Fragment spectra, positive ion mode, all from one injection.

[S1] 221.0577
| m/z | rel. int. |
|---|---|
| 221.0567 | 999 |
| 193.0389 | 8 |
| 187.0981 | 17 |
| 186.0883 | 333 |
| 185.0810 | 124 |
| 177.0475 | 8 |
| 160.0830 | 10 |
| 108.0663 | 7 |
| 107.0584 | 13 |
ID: Ion C10H10ClN4+, likely [M+H]+ of C10H9ClN4; structure open. Estimated probability 0.96. RT = 1.3 min.
Candidates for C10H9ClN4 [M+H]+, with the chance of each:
0.29 4-N-(6-chloropyridazin-3-yl)benzene-1,4-diamine, Nc1ccc(Nc2ccc(Cl)nn2)cc1
0.04 4-N-(5-chloropyrimidin-2-yl)benzene-1,4-diamine, Nc1ccc(Nc2ncc(Cl)cn2)cc1
0.03 Nc1ccc(Nc2nccc(Cl)n2)cc1 (in silico)
0.64 none of these

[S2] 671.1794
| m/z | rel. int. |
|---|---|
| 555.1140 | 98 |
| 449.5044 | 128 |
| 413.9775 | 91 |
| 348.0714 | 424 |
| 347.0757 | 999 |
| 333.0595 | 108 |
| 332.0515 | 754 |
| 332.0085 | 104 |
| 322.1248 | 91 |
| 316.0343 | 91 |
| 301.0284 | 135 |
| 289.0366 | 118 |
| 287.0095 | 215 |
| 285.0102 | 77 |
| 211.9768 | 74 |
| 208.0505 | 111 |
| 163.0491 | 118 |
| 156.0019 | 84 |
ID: Ion C29H35O18+, likely [M+H]+ of C29H34O18; structure open. Estimated probability 0.91. RT = 2.3 min

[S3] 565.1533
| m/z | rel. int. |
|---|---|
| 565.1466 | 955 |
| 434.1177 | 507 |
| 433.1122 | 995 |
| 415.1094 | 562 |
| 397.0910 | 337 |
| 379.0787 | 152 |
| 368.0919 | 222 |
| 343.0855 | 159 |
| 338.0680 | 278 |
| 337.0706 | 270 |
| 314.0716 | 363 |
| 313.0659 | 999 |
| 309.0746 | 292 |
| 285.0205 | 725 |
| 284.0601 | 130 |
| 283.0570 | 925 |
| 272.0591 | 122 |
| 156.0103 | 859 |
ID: Level 3: C26H28O14 | [M+H]+ | Isovitexin 2''-O-arabinoside or isomer | O=c1cc(-c2ccc(O)cc2)oc2cc(O)c(C3OC(CO)C(O)C(O)C3OC3OCC(O)C(O)C3O)c(O)c12 The spectrum does not separate it from O=c1c(-c2ccc(O)cc2)coc2c(C3OC(CO)C(O)C(OC4OCC(O)C(O)C4O)C3O)c(O)cc(O)c12. Compound class: Flavonoids. RT = 2.3 min

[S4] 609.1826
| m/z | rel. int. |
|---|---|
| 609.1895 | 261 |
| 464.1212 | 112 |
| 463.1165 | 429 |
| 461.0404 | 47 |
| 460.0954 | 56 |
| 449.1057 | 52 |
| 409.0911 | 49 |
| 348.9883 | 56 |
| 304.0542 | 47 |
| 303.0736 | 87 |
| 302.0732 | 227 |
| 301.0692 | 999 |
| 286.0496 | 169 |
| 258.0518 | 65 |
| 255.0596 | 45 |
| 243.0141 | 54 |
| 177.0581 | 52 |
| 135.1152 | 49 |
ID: Fragment formulas: 449.1057 C21H21O11+, 301.0692 C16H13O6+, 243.0141 C9H7O8+, 135.1152 C10H15+. The ion is C28H33O15+. Likely class: Flavonoids. Estimated probability 1.00. RT = 2.4 min.
Candidates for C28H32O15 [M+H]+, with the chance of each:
0.10 Diosmin, COc1ccc(-c2cc(=O)c3c(O)cc(OC4OC(COC5OC(C)C(O)C(O)C5O)C(O)C(O)C4O)cc3o2)cc1O
0.09 COc1ccc(-c2cc(=O)c3c(O)c(OC4OC(COC5OC(C)C(O)C(O)C5O)C(O)C(O)C4O)c(O)cc3o2)cc1
0.06 Cc1ccc(-c2oc3cc(O)cc(O)c3c(=O)c2OC2OC(COC3OC(C)C(O)C(O)C3O)C(O)C(O)C2O)cc1O
0.04 Cc1cc(O)c2c(=O)c(OC3OC(COC4OC(C)C(O)C(O)C4O)C(O)C(O)C3O)c(-c3ccc(O)c(O)c3)oc2c1
0.03 Cc1cc(-c2oc3cc(O)cc(O)c3c(=O)c2OC2OC(COC3OC(C)C(O)C(O)C3O)C(O)C(O)C2O)ccc1O
0.68 none of these

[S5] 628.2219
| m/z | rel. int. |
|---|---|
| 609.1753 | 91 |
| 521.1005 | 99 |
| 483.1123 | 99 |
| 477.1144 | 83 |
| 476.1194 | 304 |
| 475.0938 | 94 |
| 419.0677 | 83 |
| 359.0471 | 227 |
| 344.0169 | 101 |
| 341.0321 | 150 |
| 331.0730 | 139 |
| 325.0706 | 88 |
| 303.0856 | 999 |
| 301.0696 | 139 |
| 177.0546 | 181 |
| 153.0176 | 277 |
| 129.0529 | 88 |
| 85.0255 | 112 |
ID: Fragments: 303.0856 C16H15O6+, 153.0176 C7H5O4+. The ion is C28H38NO15+. Estimated probability 1.00. RT = 2.7 min

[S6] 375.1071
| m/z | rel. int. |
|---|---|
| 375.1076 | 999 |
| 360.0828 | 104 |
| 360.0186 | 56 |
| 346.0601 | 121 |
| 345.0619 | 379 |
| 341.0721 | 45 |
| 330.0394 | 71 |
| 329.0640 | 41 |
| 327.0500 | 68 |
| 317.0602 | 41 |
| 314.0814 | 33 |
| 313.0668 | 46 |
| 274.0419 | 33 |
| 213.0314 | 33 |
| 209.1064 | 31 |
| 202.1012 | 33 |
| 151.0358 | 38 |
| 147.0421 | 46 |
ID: Assigned ions: 345.0619 C17H13O8+, 329.0640 C17H13O7+, 327.0500 C17H11O7+. Ion C19H19O8+, likely [M+H]+ of C19H18O8; structure open. Likely class: Flavonoids. Estimated probability 0.90. RT = 5.3 min

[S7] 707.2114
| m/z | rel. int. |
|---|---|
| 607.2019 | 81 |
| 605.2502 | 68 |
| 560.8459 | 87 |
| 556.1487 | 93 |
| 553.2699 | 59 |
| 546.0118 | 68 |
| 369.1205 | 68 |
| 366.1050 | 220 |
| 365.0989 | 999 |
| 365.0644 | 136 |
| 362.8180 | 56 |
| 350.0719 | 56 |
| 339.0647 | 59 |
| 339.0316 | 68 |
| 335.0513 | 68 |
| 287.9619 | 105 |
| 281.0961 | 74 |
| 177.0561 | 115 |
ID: Scutellarein tetramethyl ether, COc1ccc(-c2cc(=O)c3c(OC)c(OC)c(OC)cc3o2)cc1 or a close isomer (C19H18O6, [2M+Na]+). Likely class: Flavonoids. Another ion of the same compound would help confirm this. Estimated probability 0.93. RT = 5.3 min

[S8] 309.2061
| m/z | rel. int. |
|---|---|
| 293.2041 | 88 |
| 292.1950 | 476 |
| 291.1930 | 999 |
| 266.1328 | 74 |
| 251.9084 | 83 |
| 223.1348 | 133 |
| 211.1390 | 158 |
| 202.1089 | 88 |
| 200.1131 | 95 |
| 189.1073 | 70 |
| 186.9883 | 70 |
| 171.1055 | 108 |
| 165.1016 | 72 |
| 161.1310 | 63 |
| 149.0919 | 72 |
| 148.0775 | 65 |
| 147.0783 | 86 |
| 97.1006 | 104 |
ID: The ion is C18H29O4+. Estimated probability 0.93. RT = 6.5 min

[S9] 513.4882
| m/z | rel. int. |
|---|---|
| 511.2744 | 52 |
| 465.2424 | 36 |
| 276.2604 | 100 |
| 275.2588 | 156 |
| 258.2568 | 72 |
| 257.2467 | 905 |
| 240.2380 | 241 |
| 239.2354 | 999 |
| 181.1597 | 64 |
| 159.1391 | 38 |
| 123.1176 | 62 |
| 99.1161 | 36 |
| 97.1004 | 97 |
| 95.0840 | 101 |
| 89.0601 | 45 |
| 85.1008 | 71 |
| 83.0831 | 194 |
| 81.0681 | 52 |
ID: The ion is C32H65O4+. Estimated probability 0.96. RT = 10.1 min

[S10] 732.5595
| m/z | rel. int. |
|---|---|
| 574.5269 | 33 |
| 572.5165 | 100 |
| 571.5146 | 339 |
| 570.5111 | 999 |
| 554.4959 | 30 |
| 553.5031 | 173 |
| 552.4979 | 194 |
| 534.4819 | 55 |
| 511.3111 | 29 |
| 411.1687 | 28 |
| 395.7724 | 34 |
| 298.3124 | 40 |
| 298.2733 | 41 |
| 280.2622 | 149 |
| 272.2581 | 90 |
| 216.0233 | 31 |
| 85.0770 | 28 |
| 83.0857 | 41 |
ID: Ion C40H78NO10+, likely [M+H]+ of C40H77NO10; structure open. Likely class: Sphingolipids. Estimated probability 0.95. RT = 11.2 min

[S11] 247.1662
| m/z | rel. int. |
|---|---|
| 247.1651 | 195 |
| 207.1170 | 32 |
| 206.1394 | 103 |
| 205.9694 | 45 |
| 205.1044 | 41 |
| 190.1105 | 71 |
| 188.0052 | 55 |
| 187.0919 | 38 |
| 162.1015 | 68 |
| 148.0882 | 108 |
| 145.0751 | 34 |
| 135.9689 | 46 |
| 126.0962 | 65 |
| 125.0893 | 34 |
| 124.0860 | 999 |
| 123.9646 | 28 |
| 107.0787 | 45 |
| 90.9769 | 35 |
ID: The ion is C12H19N6+. Estimated probability 0.96. RT = 14.6 min

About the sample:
Source: Citrus sinensis
Mass spectrometer: maXis 4G
Material: leaf
Strain: Valencia orange
Extract: ethanol
Dataset: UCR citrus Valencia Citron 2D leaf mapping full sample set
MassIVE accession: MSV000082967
